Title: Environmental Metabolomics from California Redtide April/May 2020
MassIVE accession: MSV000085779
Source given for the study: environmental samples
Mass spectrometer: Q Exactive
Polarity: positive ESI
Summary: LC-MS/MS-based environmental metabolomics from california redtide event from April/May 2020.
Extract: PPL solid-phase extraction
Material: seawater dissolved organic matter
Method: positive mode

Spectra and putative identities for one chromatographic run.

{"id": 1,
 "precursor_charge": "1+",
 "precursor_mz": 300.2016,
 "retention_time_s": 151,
 "peak_list": [[89.060,999,"C4H9O2+ (*CCOCCO)"],[133.086,607],[177.112,163],[195.123,41,"C8H19O5+ (*OCCOCCOCCOCCO)"],[283.175,474]]}
C12H26O7, seen as [M+NH4]+; assigned to Hexaethylene glycol, OCCOCCOCCOCCOCCOCCO. Class: Organooxygen compounds. (p = 0.95).
Chance of each structure for C12H26O7 [M+NH4]+: Hexaethylene glycol, OCCOCCOCCOCCOCCOCCO: 0.95 | other: 0.05

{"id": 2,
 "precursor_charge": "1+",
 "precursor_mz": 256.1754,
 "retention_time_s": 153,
 "peak_list": [[89.060,999,"C4H9O2+ (*CCOCCO)"],[94.066,84],[133.086,709],[151.097,61,"C6H15O4+ (*OCCOCCOCCO)"],[177.112,89,"C8H17O4+ (*CCOCCOCCOCCO)"],[195.123,48,"C8H19O5+ (*OCCOCCOCCOCCO)"],[198.113,200],[239.149,790]]}
C10H22O6, seen as [M+NH4]+; assigned to pentaethylene glycol, OCCOCCOCCOCCOCCO. Class: Organooxygen compounds. (p = 0.91).
Chance of each structure for C10H22O6 [M+NH4]+: pentaethylene glycol, OCCOCCOCCOCCOCCO: 0.91 | other: 0.09

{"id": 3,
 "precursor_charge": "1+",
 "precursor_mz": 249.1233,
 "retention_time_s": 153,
 "peak_list": [[188.094,17],[189.103,23,"C11H13N2O+"],[203.119,43,"C12H15N2O+"],[216.089,28],[231.113,391,"C13H15N2O2+"],[231.149,120],[232.097,17],[249.124,999,"C13H17N2O3+ (precursor)"]]}
Composition C13H17N2O3+; not identified further. (p = 1.00).
Chance of each structure for C13H16N2O3 [M+H]+: CC1=C(N2CC2)C(=O)C(CCO)=C(N2CC2)C1=O: 0.07 | Cc1c(CO)c2c(n1C)C(=O)C=C(N(C)C)C2=O: 0.07 | other: 0.86

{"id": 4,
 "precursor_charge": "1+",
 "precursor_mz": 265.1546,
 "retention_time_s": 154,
 "peak_list": [[189.103,32,"C11H13N2O+"],[219.116,31],[219.151,35],[221.128,95,"C12H17N2O2+"],[229.098,44],[247.108,117],[247.144,220,"C14H19N2O2+"],[248.091,29],[248.127,35],[265.156,999,"C14H21N2O3+ (precursor)"]]}
Composition C14H21N2O3+; not identified further. (p = 0.99)

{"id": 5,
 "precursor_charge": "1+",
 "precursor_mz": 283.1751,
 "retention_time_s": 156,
 "peak_list": [[89.060,999,"C4H9O2+ (*CCOCCO)"],[133.086,478],[177.112,83,"C8H17O4+ (*CCOCCOCCOCCO)"],[283.176,122,"C12H27O7+ (precursor)"]]}
C12H26O7, seen as [M+H]+. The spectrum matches Hexaethylene glycol, OCCOCCOCCOCCOCCOCCO (MSI level 2). (Organic oxygen compounds > Organooxygen compounds)

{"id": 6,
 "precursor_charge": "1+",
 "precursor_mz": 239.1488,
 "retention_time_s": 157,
 "peak_list": [[89.060,999,"C4H9O2+"],[133.086,438],[221.130,84]]}
Composition C10H23O6+; not identified further. Class: Organooxygen compounds. May be an in-source fragment. (p = 1.00)

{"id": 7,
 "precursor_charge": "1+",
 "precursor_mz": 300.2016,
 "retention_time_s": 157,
 "peak_list": [[89.060,999,"C4H9O2+ (*CCOCCO)"],[133.086,632],[177.112,170],[195.123,41,"C8H19O5+ (*OCCOCCOCCOCCO)"],[283.175,514]]}
C12H26O7, seen as [M+NH4]+; assigned to Hexaethylene glycol, OCCOCCOCCOCCOCCOCCO. Class: Organooxygen compounds. (p = 0.95).
Chance of each structure for C12H26O7 [M+NH4]+: Hexaethylene glycol, OCCOCCOCCOCCOCCOCCO: 0.95 | other: 0.05

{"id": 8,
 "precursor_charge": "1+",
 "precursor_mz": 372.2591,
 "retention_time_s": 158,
 "peak_list": [[87.045,92,"C4H7O2+"],[89.060,999,"C4H9O2+"],[103.039,190,"C4H7O3+"],[133.086,920],[177.112,207,"C8H17O4+"],[291.122,87],[319.118,128],[327.201,689],[337.092,89],[337.128,159]]}
Likely formula C16H34O8 ([M+NH4]+, ion C16H38NO8+). Class: Organooxygen compounds. (p = 0.93).
Chance of each structure for C16H34O8 [M+NH4]+: CCOCCOCCOCCOCCOCCOCCOCCO: 0.20 | other: 0.80

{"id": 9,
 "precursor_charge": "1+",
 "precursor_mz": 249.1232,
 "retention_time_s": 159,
 "peak_list": [[135.081,28],[188.094,29],[203.119,64,"C12H15N2O+"],[216.090,43],[231.113,686,"C13H15N2O2+"],[231.148,77],[232.097,33,"C13H14NO3+"],[249.124,999,"C13H17N2O3+ (precursor)"]]}
Composition C13H17N2O3+; not identified further. (p = 1.00)

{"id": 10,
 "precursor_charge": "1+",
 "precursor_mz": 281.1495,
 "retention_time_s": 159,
 "peak_list": [[124.076,51,"C7H10NO+"],[147.092,97,"C9H11N2+"],[165.102,28,"C9H13N2O+"],[193.134,29,"C11H17N2O+"],[235.145,42,"C13H19N2O2+"],[245.130,76,"C14H17N2O2+"],[263.104,49],[263.140,214,"C14H19N2O3+"],[264.121,44],[281.150,999,"C14H21N2O4+ (precursor)"]]}
Composition C14H21N2O4+; not identified further. (p = 0.94)

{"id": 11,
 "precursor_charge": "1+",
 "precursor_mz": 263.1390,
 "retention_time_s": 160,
 "peak_list": [[87.045,73,"C4H7O2+"],[176.107,37,"C11H14NO+"],[213.102,19,"C13H13N2O+"],[217.135,50,"C13H17N2O+"],[219.150,22,"C13H19N2O+"],[231.113,81,"C13H15N2O2+"],[245.094,39],[245.129,294,"C14H17N2O2+"],[246.112,22],[263.140,999,"C14H19N2O3+ (precursor)"]]}
Composition C14H19N2O3+; not identified further. (p = 0.99)

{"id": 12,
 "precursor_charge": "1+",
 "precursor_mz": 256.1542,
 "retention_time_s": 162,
 "peak_list": [[89.060,19,"C4H9O2+"],[94.066,149,"C6H8N+"],[152.107,19,"C9H14NO+"],[198.113,399,"C10H16NO3+"],[238.144,38],[256.154,999,"C13H22NO4+ (precursor)"]]}
Composition C13H22NO4+; not identified further. (p = 0.99)

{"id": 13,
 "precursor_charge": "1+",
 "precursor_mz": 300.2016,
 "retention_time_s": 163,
 "peak_list": [[89.060,999,"C4H9O2+ (*CCOCCO)"],[133.086,627],[177.112,174],[283.175,497]]}
C12H26O7, seen as [M+NH4]+; assigned to Hexaethylene glycol, OCCOCCOCCOCCOCCOCCO. Class: Organooxygen compounds. (p = 0.95).
Chance of each structure for C12H26O7 [M+NH4]+: Hexaethylene glycol, OCCOCCOCCOCCOCCOCCO: 0.95 | other: 0.05

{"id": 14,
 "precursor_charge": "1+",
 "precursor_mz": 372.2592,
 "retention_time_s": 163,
 "peak_list": [[87.045,71,"C4H7O2+"],[89.060,999,"C4H9O2+"],[103.039,134,"C4H7O3+"],[133.086,852],[177.112,200,"C8H17O4+"],[239.149,70,"C10H23O6+"],[319.118,58],[327.201,742],[337.092,61],[337.129,76]]}
Likely formula C16H34O8 ([M+NH4]+, ion C16H38NO8+). Class: Organooxygen compounds. (p = 0.95).
Chance of each structure for C16H34O8 [M+NH4]+: CCOCCOCCOCCOCCOCCOCCOCCO: 0.20 | other: 0.80

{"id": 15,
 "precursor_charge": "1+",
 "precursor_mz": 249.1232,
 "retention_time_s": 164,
 "peak_list": [[188.094,43],[203.119,86,"C12H15N2O+"],[216.089,74],[231.113,999,"C13H15N2O2+"],[232.097,65,"C13H14NO3+"],[249.124,892,"C13H17N2O3+ (precursor)"]]}
Likely formula C13H16N2O3 ([M+H]+, ion C13H17N2O3+). (p = 0.72).
Chance of each structure for C13H16N2O3 [M+H]+: CC1=C(N2CC2)C(=O)C(CCO)=C(N2CC2)C1=O: 0.07 | Cc1c(CO)c2c(n1C)C(=O)C=C(N(C)C)C2=O: 0.07 | other: 0.86

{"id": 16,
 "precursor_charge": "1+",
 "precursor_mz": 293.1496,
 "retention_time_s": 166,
 "peak_list": [[123.081,62],[206.119,55,"C12H16NO2+"],[231.150,66,"C14H19N2O+"],[247.145,66,"C14H19N2O2+"],[249.161,41,"C14H21N2O2+"],[261.125,31,"C14H17N2O3+"],[275.103,67],[275.139,245,"C15H19N2O3+"],[276.122,70],[293.150,999,"C15H21N2O4+ (precursor)"]]}
Composition C15H21N2O4+; not identified further. (p = 1.00)

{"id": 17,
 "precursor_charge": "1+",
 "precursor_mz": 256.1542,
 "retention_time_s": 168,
 "peak_list": [[89.060,26,"C4H9O2+"],[94.066,153,"C6H8N+"],[152.107,19,"C9H14NO+"],[198.113,441,"C10H16NO3+"],[238.144,80],[256.154,999,"C13H22NO4+ (precursor)"]]}
Composition C13H22NO4+; not identified further. (p = 0.99)

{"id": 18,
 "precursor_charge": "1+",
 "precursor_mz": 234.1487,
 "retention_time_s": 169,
 "peak_list": [[97.065,109,"C6H9O+"],[111.081,26,"C7H11O+"],[139.075,20,"C8H11O2+"],[150.078,49],[157.086,30],[174.127,20],[199.097,21],[216.102,31],[216.140,20,"C14H18NO+"],[234.149,999,"C14H20NO2+ (precursor)"]]}
Composition C14H20NO2+; not identified further. (p = 0.99)

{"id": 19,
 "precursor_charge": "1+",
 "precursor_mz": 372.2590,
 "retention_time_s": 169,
 "peak_list": [[87.045,42,"C4H7O2+"],[89.060,999,"C4H9O2+"],[103.039,117,"C4H7O3+"],[133.086,900],[177.112,228,"C8H17O4+"],[221.138,44],[239.149,64],[283.175,58],[327.201,767],[337.128,49]]}
Likely formula C16H34O8 ([M+NH4]+, ion C16H38NO8+). Class: Organooxygen compounds. (p = 0.96).
Chance of each structure for C16H34O8 [M+NH4]+: CCOCCOCCOCCOCCOCCOCCOCCO: 0.20 | other: 0.80

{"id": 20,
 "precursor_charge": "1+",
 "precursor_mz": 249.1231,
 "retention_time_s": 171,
 "peak_list": [[188.094,42],[203.119,67,"C12H15N2O+"],[216.089,70],[231.113,999,"C13H15N2O2+"],[249.124,630,"C13H17N2O3+ (precursor)"]]}
Likely formula C13H16N2O3 ([M+H]+, ion C13H17N2O3+). (p = 0.74).
Chance of each structure for C13H16N2O3 [M+H]+: CC1=C(N2CC2)C(=O)C(CCO)=C(N2CC2)C1=O: 0.07 | Cc1c(CO)c2c(n1C)C(=O)C=C(N(C)C)C2=O: 0.07 | other: 0.86

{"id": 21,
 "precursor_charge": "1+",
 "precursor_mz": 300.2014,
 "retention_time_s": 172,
 "peak_list": [[89.060,999,"C4H9O2+ (*CCOCCO)"],[133.086,610],[177.112,169],[283.175,484]]}
C12H26O7, seen as [M+NH4]+; assigned to Hexaethylene glycol, OCCOCCOCCOCCOCCOCCO. Class: Organooxygen compounds. (p = 0.95).
Chance of each structure for C12H26O7 [M+NH4]+: Hexaethylene glycol, OCCOCCOCCOCCOCCOCCO: 0.95 | other: 0.05

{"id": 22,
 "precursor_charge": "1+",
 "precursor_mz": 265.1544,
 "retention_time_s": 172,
 "peak_list": [[120.081,92,"C8H10N+"],[219.116,47],[219.151,81,"C13H19N2O+"],[221.129,40,"C12H17N2O2+"],[229.099,51],[237.124,55,"C12H17N2O3+"],[247.108,186],[247.144,384,"C14H19N2O2+"],[248.128,46],[265.156,999,"C14H21N2O3+ (precursor)"]]}
Likely formula C14H20N2O3 ([M+H]+, ion C14H21N2O3+). Class: Carboxylic acids and derivatives. (p = 0.94)

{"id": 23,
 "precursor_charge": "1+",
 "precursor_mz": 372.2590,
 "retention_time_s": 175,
 "peak_list": [[87.045,54,"C4H7O2+"],[89.060,999,"C4H9O2+"],[103.039,161,"C4H7O3+"],[133.086,901],[177.112,224,"C8H17O4+"],[239.149,65],[283.175,59],[327.201,733],[372.258,47,"C16H38NO8+ (precursor)"]]}
Likely formula C16H34O8 ([M+NH4]+, ion C16H38NO8+). Class: Organooxygen compounds. (p = 0.96).
Chance of each structure for C16H34O8 [M+NH4]+: CCOCCOCCOCCOCCOCCOCCOCCO: 0.20 | other: 0.80

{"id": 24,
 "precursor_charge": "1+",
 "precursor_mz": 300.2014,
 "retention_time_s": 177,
 "peak_list": [[89.060,999,"C4H9O2+ (*CCOCCO)"],[133.086,621],[177.112,170],[283.175,489]]}
C12H26O7, seen as [M+NH4]+; assigned to Hexaethylene glycol, OCCOCCOCCOCCOCCOCCO. Class: Organooxygen compounds. (p = 0.95).
Chance of each structure for C12H26O7 [M+NH4]+: Hexaethylene glycol, OCCOCCOCCOCCOCCOCCO: 0.95 | other: 0.05

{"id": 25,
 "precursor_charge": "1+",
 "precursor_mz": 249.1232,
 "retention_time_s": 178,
 "peak_list": [[87.045,53,"C4H7O2+"],[95.086,40,"C7H11+"],[127.076,43,"C7H11O2+"],[188.094,42],[203.119,84,"C12H15N2O+"],[216.089,72],[231.113,999,"C13H15N2O2+"],[249.124,719,"C13H17N2O3+ (precursor)"]]}
Likely formula C13H16N2O3 ([M+H]+, ion C13H17N2O3+). (p = 0.70).
Chance of each structure for C13H16N2O3 [M+H]+: CC1=C(N2CC2)C(=O)C(CCO)=C(N2CC2)C1=O: 0.07 | Cc1c(CO)c2c(n1C)C(=O)C=C(N(C)C)C2=O: 0.07 | other: 0.86

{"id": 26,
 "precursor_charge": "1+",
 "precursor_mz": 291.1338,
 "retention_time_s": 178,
 "peak_list": [[99.044,57,"C5H7O2+"],[101.060,52,"C5H9O2+"],[229.134,82,"C14H17N2O+"],[231.114,114,"C13H15N2O2+"],[245.129,261,"C14H17N2O2+"],[259.107,69],[273.124,286,"C15H17N2O3+"],[273.160,63],[274.108,59,"C15H16NO4+"],[291.134,999,"C15H19N2O4+ (precursor)"]]}
Composition C15H19N2O4+; not identified further. (p = 0.99)

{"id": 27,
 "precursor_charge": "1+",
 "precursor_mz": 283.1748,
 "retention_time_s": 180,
 "peak_list": [[89.060,999,"C4H9O2+ (*CCOCCO)"],[133.086,475],[177.112,88,"C8H17O4+ (*CCOCCOCCOCCO)"],[283.176,114,"C12H27O7+ (precursor)"]]}
Neutral formula C12H26O7 ([M+H]+); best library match Hexaethylene glycol, SMILES C(CO)OCCOCCOCCOCCOCCO. Compound class: Organic oxygen compounds / Organooxygen compounds. Possibly an in-source product of 24.

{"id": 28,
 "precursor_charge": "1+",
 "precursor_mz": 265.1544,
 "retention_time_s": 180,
 "peak_list": [[120.081,67,"C8H10N+"],[138.103,25],[206.117,36,"C12H16NO2+"],[219.113,21,"C12H15N2O2+"],[219.150,107,"C13H19N2O+"],[229.135,34,"C14H17N2O+"],[247.110,61],[247.144,473,"C14H19N2O2+"],[248.127,37],[265.155,999,"C14H21N2O3+ (precursor)"]]}
Composition C14H21N2O3+; not identified further. (p = 1.00)

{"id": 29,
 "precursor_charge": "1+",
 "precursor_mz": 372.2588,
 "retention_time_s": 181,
 "peak_list": [[87.045,52,"C4H7O2+"],[89.060,999,"C4H9O2+"],[103.039,195,"C4H7O3+"],[133.086,874],[177.112,216,"C8H17O4+"],[221.139,43],[239.149,63],[283.175,47],[327.201,678]]}
Likely formula C16H34O8 ([M+NH4]+, ion C16H38NO8+). Class: Organooxygen compounds. (p = 0.95).
Chance of each structure for C16H34O8 [M+NH4]+: CCOCCOCCOCCOCCOCCOCCOCCO: 0.20 | other: 0.80

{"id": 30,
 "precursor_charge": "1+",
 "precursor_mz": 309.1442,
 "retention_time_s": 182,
 "peak_list": [[202.123,93,"C13H16NO+"],[230.118,85,"C14H16NO2+"],[247.145,126,"C14H19N2O2+"],[263.139,139,"C14H19N2O3+"],[265.154,164],[273.122,82],[291.097,112],[291.134,395,"C15H19N2O4+"],[292.119,130,"C15H18NO5+"],[309.145,999,"C15H21N2O5+ (precursor)"]]}
Composition C15H21N2O5+; not identified further. (p = 0.99)

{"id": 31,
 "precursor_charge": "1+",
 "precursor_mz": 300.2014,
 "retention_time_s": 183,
 "peak_list": [[89.060,999,"C4H9O2+ (*CCOCCO)"],[133.086,628],[177.112,173],[195.123,41,"C8H19O5+ (*OCCOCCOCCOCCO)"],[239.149,40],[283.175,523]]}
C12H26O7, seen as [M+NH4]+; assigned to Hexaethylene glycol, OCCOCCOCCOCCOCCOCCO. Class: Organooxygen compounds. (p = 0.95).
Chance of each structure for C12H26O7 [M+NH4]+: Hexaethylene glycol, OCCOCCOCCOCCOCCOCCO: 0.95 | other: 0.05

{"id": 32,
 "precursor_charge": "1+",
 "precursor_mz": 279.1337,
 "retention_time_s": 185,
 "peak_list": [[147.092,999,"C9H11N2+"],[219.057,60],[233.131,85],[234.112,62],[243.115,56],[247.108,103,"C13H15N2O3+"],[261.124,260,"C14H17N2O3+"],[261.159,82],[262.106,75],[279.134,882,"C14H19N2O4+ (precursor)"]]}
Composition C14H19N2O4+; not identified further. (p = 0.95)

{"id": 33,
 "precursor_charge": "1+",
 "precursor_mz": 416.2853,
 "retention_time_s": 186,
 "peak_list": [[89.060,999,"C4H9O2+"],[103.040,105,"C4H7O3+"],[133.086,849],[177.112,261,"C8H17O4+"],[239.149,70],[335.113,87],[353.121,80],[363.108,118],[371.228,456,"C16H35O9+"],[381.119,150]]}
Likely formula C18H38O9 ([M+NH4]+, ion C18H42NO9+). Class: Organooxygen compounds. (p = 0.95)

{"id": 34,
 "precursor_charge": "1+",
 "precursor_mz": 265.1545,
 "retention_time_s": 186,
 "peak_list": [[120.081,31,"C8H10N+"],[162.092,24,"C10H12NO+"],[206.117,28,"C12H16NO2+"],[219.150,121,"C13H19N2O+"],[220.097,24,"C12H14NO3+"],[229.135,45,"C14H17N2O+"],[247.109,80],[247.145,516,"C14H19N2O2+"],[248.125,28],[265.156,999,"C14H21N2O3+ (precursor)"]]}
Composition C14H21N2O3+; not identified further. (p = 1.00)

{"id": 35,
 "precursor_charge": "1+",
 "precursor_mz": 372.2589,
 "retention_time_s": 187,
 "peak_list": [[87.045,44,"C4H7O2+"],[89.060,999,"C4H9O2+"],[103.039,145,"C4H7O3+"],[133.086,895],[177.112,231,"C8H17O4+"],[221.138,44],[239.149,57],[283.175,51],[327.201,714],[372.261,72,"C16H38NO8+ (precursor)"]]}
Likely formula C16H34O8 ([M+NH4]+, ion C16H38NO8+). Class: Organooxygen compounds. (p = 0.95).
Chance of each structure for C16H34O8 [M+NH4]+: CCOCCOCCOCCOCCOCCOCCOCCO: 0.20 | other: 0.80

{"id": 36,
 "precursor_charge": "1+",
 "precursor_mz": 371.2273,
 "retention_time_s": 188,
 "peak_list": [[87.045,49,"C4H7O2+"],[89.060,999,"C4H9O2+"],[133.086,577],[177.112,105,"C8H17O4+"]]}
Composition C16H35O9+; not identified further. Class: Organooxygen compounds. (p = 0.99)

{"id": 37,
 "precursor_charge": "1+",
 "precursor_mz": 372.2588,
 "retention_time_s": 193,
 "peak_list": [[87.045,40,"C4H7O2+"],[89.060,999,"C4H9O2+"],[103.039,86,"C4H7O3+"],[133.086,884],[177.112,215,"C8H17O4+"],[221.138,44],[239.149,56],[283.175,49],[327.201,688],[372.260,71,"C16H38NO8+ (precursor)"]]}
Likely formula C16H34O8 ([M+NH4]+, ion C16H38NO8+). Class: Organooxygen compounds. (p = 0.95).
Chance of each structure for C16H34O8 [M+NH4]+: CCOCCOCCOCCOCCOCCOCCOCCO: 0.20 | other: 0.80

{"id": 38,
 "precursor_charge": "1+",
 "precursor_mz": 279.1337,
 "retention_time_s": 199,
 "peak_list": [[147.092,937,"C9H11N2+"],[163.087,187,"C9H11N2O+"],[233.132,107],[247.108,143,"C13H15N2O3+"],[247.144,129],[248.092,97,"C13H14NO4+"],[261.123,340],[261.159,105],[262.107,95],[279.134,999,"C14H19N2O4+ (precursor)"]]}
Composition C14H19N2O4+; not identified further. (p = 0.91)
